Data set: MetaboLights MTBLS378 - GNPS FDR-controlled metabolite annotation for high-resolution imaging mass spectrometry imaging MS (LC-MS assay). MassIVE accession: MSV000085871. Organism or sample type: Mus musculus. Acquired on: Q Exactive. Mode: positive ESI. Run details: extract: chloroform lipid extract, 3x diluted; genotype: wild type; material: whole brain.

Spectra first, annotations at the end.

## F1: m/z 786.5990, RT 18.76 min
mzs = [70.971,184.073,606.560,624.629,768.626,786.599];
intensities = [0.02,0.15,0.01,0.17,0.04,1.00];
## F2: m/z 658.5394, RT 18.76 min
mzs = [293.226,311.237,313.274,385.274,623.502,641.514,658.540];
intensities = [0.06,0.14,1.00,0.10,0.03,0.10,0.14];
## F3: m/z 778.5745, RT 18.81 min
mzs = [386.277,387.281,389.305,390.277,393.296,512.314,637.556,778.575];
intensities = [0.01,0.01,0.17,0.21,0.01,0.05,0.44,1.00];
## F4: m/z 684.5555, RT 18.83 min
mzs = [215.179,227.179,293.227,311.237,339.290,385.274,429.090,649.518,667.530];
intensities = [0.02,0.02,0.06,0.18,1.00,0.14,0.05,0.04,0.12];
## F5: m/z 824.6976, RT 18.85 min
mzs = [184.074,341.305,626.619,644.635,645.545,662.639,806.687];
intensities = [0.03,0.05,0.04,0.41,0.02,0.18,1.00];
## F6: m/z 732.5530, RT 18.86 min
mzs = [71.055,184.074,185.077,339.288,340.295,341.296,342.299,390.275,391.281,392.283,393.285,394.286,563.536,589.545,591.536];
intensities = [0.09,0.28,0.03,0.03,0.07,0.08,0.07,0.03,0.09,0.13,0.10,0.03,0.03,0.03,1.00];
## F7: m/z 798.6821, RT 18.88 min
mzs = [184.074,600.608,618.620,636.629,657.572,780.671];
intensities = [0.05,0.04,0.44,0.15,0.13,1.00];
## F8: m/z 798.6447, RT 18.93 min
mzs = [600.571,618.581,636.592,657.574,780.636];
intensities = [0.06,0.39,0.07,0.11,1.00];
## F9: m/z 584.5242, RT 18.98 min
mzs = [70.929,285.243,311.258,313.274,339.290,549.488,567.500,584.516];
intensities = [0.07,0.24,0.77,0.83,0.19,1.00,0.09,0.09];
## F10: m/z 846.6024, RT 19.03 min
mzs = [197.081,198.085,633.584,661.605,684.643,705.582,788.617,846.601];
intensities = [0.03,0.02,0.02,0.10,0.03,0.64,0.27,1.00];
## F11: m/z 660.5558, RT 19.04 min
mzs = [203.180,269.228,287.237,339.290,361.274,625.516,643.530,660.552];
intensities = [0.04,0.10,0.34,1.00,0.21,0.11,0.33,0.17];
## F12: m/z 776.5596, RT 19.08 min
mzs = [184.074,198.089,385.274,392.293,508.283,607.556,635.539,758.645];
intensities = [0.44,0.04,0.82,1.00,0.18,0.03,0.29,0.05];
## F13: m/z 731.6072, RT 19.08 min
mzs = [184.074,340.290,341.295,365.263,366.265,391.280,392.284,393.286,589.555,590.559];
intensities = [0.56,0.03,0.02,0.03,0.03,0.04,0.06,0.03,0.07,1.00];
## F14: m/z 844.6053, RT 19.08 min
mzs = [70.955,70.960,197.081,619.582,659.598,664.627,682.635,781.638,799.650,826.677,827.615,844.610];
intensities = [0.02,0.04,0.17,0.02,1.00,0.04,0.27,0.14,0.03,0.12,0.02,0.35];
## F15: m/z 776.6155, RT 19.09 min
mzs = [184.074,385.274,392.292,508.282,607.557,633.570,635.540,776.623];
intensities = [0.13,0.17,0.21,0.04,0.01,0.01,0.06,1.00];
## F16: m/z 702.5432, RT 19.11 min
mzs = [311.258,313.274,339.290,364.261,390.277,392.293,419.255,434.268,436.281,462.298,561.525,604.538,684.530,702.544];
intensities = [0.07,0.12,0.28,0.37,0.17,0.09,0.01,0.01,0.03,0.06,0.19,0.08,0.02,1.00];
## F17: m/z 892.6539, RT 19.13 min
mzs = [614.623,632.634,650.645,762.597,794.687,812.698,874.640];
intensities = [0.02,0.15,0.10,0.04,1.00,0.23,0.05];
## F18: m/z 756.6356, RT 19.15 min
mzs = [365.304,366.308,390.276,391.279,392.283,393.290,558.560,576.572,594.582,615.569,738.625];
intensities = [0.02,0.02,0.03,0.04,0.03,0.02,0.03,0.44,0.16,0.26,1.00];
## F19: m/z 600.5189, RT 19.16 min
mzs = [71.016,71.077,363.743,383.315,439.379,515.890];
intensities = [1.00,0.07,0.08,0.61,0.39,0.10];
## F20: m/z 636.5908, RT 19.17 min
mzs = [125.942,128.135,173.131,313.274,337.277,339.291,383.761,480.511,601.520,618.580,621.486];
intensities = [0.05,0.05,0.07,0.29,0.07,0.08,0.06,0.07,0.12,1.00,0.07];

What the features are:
F1 (786.5990): [M+H]+ of PC 36:2, C44H84NO8P (rule-based lipid annotation). Sum composition; the individual chains are not resolved.
Peaks:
  184.073 C5H15NO4P+
  624.629 C40H82NO3+ (loss of C4H3O5P)
  786.599 C44H85NO8P+ precursor
F2 (658.5394): Lipid: DG 16:0_22:6 (C41H68O5, [M+NH4]+).
Peaks:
  293.226 C22H29+
  311.237 C22H31O+
  313.274 C19H37O3+
  385.274 C25H37O3+
  641.514 C41H69O5+ (loss of NH3)
  658.540 C41H72NO5+ precursor
F3 (778.5745): Likely formula C45H80NO7P ([M+H]+, ion C45H81NO7P+).
Peaks:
  389.305 C25H41O3+
  512.314 C27H47NO6P+
  637.556 C43H73O3+ (loss of C2H8NO4P)
  778.575 C45H81NO7P+ precursor
F4 (684.5555): [M+NH4]+ of DG 18:1_22:6, C43H70O5 (rule-based lipid annotation).
Peaks:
  293.227 C22H29+
  311.237 C22H31O+
  339.290 C21H39O3+
  385.274 C25H37O3+
  649.518 C43H69O4+ (loss of H2O + NH3)
  667.530 C43H71O5+ (loss of NH3)
F5 (824.6976): Lipid HexCer 43:2;O2 (C49H93NO8, [M+H]+); chains and positions are not fixed.
Peaks:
  341.305 C21H41O3+
  644.635 C43H82NO2+ (loss of C6H12O6)
  806.687 C49H92NO7+ (loss of H2O)
F6 (732.5530): Ion formula C40H79NO8P+; adduct and structure open.
Peaks:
  184.074 C5H15NO4P+
  342.299 C20H40NO3+
  392.283 C23H38NO4+
  591.536 C38H71O4+ (loss of C2H8NO4P)
F7 (798.6821): Likely formula C47H91NO8 ([M+H]+, ion C47H92NO8+). Class: Sphingolipids.
Peaks:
  600.608 C41H78NO+ (loss of C6H14O7)
  618.620 C41H80NO2+ (loss of C6H12O6)
  636.629 C41H82NO3+ (loss of C6H10O5)
  657.572 C39H77O7+ (loss of C8H15NO)
  780.671 C47H90NO7+ (loss of H2O)
F8 (798.6447): Likely formula C46H87NO9 ([M+H]+, ion C46H88NO9+).
Peaks:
  600.571 C40H74NO2+ (loss of C6H14O7)
  618.581 C40H76NO3+ (loss of C6H12O6)
  636.592 C40H78NO4+ (loss of C6H10O5)
  657.574 C39H77O7+ (loss of C7H11NO2)
  780.636 C46H86NO8+ (loss of H2O)
F9 (584.5242): [M+NH4]+ of DG 16:0_16:1, C35H66O5 (rule-based lipid annotation). Chain lengths come from the fragments; sn-positions and double-bond positions are open.
Peaks:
  285.243 C17H33O3+
  311.258 C19H35O3+
  313.274 C19H37O3+
  339.290 C21H39O3+
  549.488 C35H65O4+ (loss of H2O + NH3)
  567.500 C35H67O5+ (loss of NH3)
F10 (846.6024): Lipid: PE 44:7 (C49H84NO8P, [M+H]+).
Peaks:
  197.081 C10H13O4+
  705.582 C47H77O4+ (loss of C2H8NO4P)
  846.601 C49H85NO8P+ precursor
F11 (660.5558): [M+NH4]+ of DG 18:1_20:4, C41H70O5 (rule-based lipid annotation).
Peaks:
  203.180 C15H23+
  269.228 C20H29+
  287.237 C20H31O+
  339.290 C21H39O3+
  361.274 C23H37O3+
  625.516 C41H69O4+ (loss of H2O + NH3)
  643.530 C41H71O5+ (loss of NH3)
  660.552 C41H74NO5+ precursor
F12 (776.5596): Ion formula C45H79NO7P+; adduct and structure open. Class: Glycerophospholipids.
Peaks:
  184.074 C5H15NO4P+
  508.283 C27H43NO6P+
F13 (731.6072): Level 3: SM 36:1;O2 | C41H83N2O6P | [M+H]+.
Peaks:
  184.074 C5H15NO4P+
F14 (844.6053): phosphatidylserine; PS 40:2; C46H86NO10P; [M+H]+.
Peaks:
  197.081 C10H13O4+
  659.598 C43H79O4+ (loss of C3H8NO6P)
  682.635 C42H84NO5+ (loss of C4H3O5P)
  844.610 C46H87NO10P+ precursor
F15 (776.6155): Lipid: PC 35:0 (C43H86NO8P, [M+H]+).
Peaks:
  184.074 C5H15NO4P+
  635.540 C36H76O6P+ (loss of C7H11NO2)
  776.623 C43H87NO8P+ precursor
F16 (702.5432): Likely formula C39H76NO7P ([M+H]+, ion C39H77NO7P+).
Peaks:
  311.258 C19H35O3+
  313.274 C19H37O3+
  339.290 C21H39O3+
  390.277 C20H41NO4P+
  392.293 C20H43NO4P+
  436.281 C21H43NO6P+
  462.298 C23H45NO6P+
  561.525 C37H69O3+ (loss of C2H8NO4P)
  684.530 C39H75NO6P+ (loss of H2O)
  702.544 C39H77NO7P+ precursor
F17 (892.6539): Likely formula C48H93NO11S ([M+H]+, ion C48H94NO11S+).
Peaks:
  632.634 C42H82NO2+
  650.645 C42H84NO3+
  762.597 C42H84NO8S+ (loss of C6H10O3)
  794.687 C48H92NO7+ (loss of H2O4S)
  812.698 C48H94NO8+ (loss of SO3)
  874.640 C48H92NO10S+ (loss of H2O)
F18 (756.6356): Likely formula C44H85NO8 ([M+H]+, ion C44H86NO8+).
Peaks:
  576.572 C38H74NO2+ (loss of C6H12O6)
  594.582 C38H76NO3+ (loss of C6H10O5)
  615.569 C41H75O3+ (loss of C3H11NO5)
  738.625 C44H84NO7+ (loss of H2O)
F19 (600.5189): triacylglycerol; TG 32:0; C35H66O6; [M+NH4]+.
Peaks:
  383.315 C23H43O4+
  439.379 C27H51O4+ (loss of C8H19NO2)
F20 (636.5908): Tentative composition C40H78NO4+.
Peaks:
  173.131 C13H17+
  313.274 C19H37O3+
  339.291 C21H39O3+
  480.511 C32H66NO+ (loss of C8H12O3)
  618.580 C40H76NO3+ (loss of H2O)
